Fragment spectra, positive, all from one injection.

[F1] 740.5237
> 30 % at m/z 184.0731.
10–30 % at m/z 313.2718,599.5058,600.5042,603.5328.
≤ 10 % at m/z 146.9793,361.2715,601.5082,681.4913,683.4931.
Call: Fragments: 599.5058 C39H67O4+, 184.0731 C5H15NO4P+. The ion is C41H75NO8P+. Likely class: Glycerophospholipids. Observed at 9.2 min.

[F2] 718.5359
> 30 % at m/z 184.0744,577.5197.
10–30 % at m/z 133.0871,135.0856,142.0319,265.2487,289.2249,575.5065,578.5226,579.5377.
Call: Main product ions: 577.5197 C37H69O4+, 184.0744 C12H10NO+. The ion is C39H77NO8P+. Likely class: Glycerophospholipids. Observed at 6.6 min.

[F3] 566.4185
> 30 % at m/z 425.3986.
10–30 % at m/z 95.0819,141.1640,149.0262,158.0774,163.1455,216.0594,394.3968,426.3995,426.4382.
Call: Peaks explained: 425.3986 C27H53O3+, 141.1640 C10H21+. [M+H]+ of LPE 24:0, C29H60NO7P (rule-based lipid annotation). Observed at 9.1 min.

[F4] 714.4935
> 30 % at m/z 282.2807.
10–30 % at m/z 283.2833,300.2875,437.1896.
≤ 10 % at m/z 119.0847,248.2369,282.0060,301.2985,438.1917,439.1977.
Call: Unassigned. Observed at 6.0 min.

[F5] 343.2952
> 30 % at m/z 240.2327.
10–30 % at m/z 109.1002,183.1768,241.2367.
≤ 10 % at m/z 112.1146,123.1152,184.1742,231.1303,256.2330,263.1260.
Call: Fragments: 240.2327 C15H30NO+, 109.1002 C8H13+. The ion is C19H39N2O3+. Likely class: Carboxylic acids and derivatives. Observed at 5.1 min.

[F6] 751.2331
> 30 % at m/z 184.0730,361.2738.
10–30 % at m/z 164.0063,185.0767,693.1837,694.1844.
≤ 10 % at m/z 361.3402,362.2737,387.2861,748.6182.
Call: Unknown. Observed at 8.1 min.

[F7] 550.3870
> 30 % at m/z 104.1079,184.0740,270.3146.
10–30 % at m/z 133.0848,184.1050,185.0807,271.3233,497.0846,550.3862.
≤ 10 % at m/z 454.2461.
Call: Peaks explained: 270.3146 C18H40N+, 185.0807 C9H13O4+, 184.0740 C5H15NO4P+, 104.1079 C5H14NO+. LPC 20:1, C28H56NO7P, [M+H]+; lysophosphatidylcholine by its class-specific fragments. Observed at 7.1 min.

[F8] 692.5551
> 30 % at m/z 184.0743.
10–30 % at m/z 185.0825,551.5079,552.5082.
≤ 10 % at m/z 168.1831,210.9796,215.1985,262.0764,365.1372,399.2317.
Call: Level 3: PC O-30:0 | C38H78NO7P | [M+H]+. Only the total of carbons and double bonds is known. Observed at 8.7 min.

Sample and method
Organism listed for the study: Pseudomonas aeruginosa group
Mass spectrometer: maXis
Health: cystic fibrosis
Setting: pH 7
Material: sputum culture in artificial CF medium
Data set: WinCF pH Experiments
Accession: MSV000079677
